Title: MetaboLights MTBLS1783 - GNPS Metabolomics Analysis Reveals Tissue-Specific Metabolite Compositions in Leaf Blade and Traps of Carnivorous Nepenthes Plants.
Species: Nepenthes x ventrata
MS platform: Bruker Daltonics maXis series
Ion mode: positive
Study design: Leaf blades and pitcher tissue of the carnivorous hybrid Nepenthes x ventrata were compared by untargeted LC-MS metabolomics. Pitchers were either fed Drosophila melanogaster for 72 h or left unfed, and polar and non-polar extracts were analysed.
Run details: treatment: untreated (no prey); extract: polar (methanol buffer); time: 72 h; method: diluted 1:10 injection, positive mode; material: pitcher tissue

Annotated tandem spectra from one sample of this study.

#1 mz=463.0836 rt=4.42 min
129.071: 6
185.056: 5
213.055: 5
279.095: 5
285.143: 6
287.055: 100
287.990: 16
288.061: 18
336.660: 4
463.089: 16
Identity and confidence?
Ion formula C21H19O12+; adduct and structure open. Class: Flavonoids.
Structure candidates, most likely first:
O=C(O)C1OC(Oc2cc3c(O)cc(O)cc3[o+]c2-c2ccc(O)c(O)c2)C(O)C(O)C1O as [M]+, p=0.10
O=C(O)C1OC(Oc2cc(O)c3cc(O)c(-c4ccc(O)c(O)c4)[o+]c3c2)C(O)C(O)C1O as [M]+, p=0.05
Luteolin 7-glucuronide, O=C(O)C1OC(Oc2cc(O)c3c(=O)cc(-c4ccc(O)c(O)c4)oc3c2)C(O)C(O)C1O as [M+H]+, p=0.04
not listed, p=0.81

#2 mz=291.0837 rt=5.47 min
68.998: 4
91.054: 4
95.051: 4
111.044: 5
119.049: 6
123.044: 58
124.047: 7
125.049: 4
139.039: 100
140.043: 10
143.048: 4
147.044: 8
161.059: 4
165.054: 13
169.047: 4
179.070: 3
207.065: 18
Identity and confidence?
Neutral formula C15H14O6 ([M+H]+); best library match epicatechin, SMILES c1cc(O)c(O)cc1C1Oc2cc(O)cc(O)c2CC1O. Could also be 3`,4,4`,5,7-Pentahydroxyflavan (Oc1cc(O)c2c(c1)OC(c1ccc(O)c(O)c1)CC2O). Compound class: Phenylpropanoids and polyketides / Flavonoids.

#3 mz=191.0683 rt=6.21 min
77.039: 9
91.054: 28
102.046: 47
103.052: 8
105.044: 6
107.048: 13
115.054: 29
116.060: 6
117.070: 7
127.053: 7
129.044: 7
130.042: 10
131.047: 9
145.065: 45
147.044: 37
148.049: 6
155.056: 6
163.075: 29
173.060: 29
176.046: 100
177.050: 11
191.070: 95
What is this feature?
Ion formula C11H11O3+; adduct and structure open.

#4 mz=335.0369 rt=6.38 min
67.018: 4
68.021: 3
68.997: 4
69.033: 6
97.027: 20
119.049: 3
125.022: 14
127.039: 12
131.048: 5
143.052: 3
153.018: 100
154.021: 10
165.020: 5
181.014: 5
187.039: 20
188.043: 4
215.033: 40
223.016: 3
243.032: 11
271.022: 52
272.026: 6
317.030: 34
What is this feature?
C15H11O9+; most likely C15H10O9 as [M+H]+. No structure assigned.

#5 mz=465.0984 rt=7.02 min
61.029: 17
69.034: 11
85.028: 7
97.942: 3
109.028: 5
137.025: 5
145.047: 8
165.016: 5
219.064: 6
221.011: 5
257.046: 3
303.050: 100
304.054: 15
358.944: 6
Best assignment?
[M+H]+ of C21H20O12. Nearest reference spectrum Isoquercitroside, O=c1c(OC2OC(C(O)CO)C(O)C2O)c(-c2ccc(O)c(O)c2)oc2cc(O)cc(O)c12; the fit is partial, so an isomer is as likely. (Flavonoids)

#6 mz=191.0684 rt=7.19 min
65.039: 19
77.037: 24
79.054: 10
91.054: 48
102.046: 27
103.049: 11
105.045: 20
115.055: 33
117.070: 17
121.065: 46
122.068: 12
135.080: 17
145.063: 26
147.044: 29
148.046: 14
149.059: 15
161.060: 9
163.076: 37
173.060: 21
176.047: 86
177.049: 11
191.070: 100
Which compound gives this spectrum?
Ion formula C11H11O3+; adduct and structure open.

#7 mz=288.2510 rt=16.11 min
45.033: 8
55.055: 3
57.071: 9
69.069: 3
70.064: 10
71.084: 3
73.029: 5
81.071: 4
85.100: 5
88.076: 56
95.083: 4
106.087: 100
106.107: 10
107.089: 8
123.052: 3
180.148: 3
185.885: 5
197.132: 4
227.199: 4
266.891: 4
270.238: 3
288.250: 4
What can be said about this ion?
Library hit: Lauryl diethanolamide; C16H33NO3; [M+H]+; CCCCCCCCCCCC(=O)N(CCO)CCO. The spectrum does not place double bonds or branches. Class: Fatty Acyls.

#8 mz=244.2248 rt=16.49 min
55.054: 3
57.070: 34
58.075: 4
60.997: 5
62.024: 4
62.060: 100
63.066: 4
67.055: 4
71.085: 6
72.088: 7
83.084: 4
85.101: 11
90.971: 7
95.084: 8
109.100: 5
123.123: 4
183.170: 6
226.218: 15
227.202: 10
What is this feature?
NAE 12:0, C14H29NO2, [M+H]+; N-acylethanolamine by its class-specific fragments.

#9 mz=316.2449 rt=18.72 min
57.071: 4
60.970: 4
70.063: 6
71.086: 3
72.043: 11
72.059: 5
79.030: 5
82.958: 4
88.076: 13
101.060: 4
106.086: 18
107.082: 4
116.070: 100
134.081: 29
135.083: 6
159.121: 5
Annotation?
Ion formula C17H34NO4+; adduct and structure open. Class: Fatty Acyls.

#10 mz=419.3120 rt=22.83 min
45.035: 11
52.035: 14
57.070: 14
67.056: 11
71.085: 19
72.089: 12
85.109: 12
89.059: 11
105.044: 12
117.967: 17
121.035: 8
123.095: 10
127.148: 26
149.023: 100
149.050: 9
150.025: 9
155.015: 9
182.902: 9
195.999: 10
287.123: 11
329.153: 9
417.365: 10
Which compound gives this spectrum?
Ion formula C26H43O4+; adduct and structure open. Class: Benzene and substituted derivatives.
Structure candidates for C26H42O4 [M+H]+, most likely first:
Diisononyl phthalate, CC(C)CCCCCCOC(=O)c1ccccc1C(=O)OCCCCCCC(C)C, p=0.10
Octyl decyl phthalate, CCCCCCCCCCOC(=O)c1ccccc1C(=O)OCCCCCCCC, p=0.04
not listed, p=0.86

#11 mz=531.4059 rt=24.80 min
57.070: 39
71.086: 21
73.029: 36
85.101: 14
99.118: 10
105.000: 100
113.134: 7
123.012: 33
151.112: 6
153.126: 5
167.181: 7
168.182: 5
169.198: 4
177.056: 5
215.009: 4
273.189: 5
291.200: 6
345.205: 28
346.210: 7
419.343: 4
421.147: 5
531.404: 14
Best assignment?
[M+H]+ of C30H58O5S; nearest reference CCCCCCCCCCCCOC(=O)CCSCCC(=O)OCCCCCCC(O)CCCCC, or a close isomer. The spectrum does not place double bonds or branches. Class: Carboxylic acids and derivatives.

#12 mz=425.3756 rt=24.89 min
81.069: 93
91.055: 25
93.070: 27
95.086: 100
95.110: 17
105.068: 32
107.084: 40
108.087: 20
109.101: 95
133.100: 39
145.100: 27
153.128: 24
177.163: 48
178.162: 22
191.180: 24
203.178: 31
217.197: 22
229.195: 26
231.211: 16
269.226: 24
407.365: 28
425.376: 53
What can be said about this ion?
Ion formula C30H49O+; adduct and structure open.

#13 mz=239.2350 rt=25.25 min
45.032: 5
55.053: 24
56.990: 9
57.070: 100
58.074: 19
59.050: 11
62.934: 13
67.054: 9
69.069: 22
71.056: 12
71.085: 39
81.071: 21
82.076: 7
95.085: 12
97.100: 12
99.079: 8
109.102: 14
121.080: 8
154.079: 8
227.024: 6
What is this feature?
Ion formula C16H31O+; adduct and structure open. Class: Fatty Acyls.

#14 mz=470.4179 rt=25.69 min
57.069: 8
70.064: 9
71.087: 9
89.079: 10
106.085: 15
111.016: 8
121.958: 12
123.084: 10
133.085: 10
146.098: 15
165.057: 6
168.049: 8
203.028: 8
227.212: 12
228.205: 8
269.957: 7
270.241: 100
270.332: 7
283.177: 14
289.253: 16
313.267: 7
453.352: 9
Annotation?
Ion formula C28H56NO4+; adduct and structure open.

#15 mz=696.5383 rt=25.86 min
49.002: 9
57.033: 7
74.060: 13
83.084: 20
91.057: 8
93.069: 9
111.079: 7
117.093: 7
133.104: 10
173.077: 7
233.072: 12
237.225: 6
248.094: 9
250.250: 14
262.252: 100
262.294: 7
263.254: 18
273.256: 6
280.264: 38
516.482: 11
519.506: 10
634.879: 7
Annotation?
Ion formula C40H74NO8+; adduct and structure open. Class: Sphingolipids.

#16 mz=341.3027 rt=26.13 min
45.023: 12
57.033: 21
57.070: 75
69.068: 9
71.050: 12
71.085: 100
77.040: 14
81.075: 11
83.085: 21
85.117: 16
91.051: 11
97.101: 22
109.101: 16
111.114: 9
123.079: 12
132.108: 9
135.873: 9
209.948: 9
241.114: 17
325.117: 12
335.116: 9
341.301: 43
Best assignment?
Ion formula C21H41O3+; adduct and structure open.

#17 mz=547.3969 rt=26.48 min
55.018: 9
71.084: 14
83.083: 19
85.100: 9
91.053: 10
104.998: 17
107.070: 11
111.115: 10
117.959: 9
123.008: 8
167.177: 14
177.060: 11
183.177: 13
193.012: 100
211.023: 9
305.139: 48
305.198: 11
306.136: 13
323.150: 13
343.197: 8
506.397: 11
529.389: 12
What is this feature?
Ion formula C33H55O6+; adduct and structure open. Class: Benzene and substituted derivatives.

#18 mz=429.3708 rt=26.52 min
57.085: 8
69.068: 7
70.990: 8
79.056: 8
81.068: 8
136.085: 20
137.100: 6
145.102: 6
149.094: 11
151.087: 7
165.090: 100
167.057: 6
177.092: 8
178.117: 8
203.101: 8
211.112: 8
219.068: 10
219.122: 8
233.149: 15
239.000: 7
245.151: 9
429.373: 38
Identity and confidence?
Ion formula C29H49O2+; adduct and structure open.
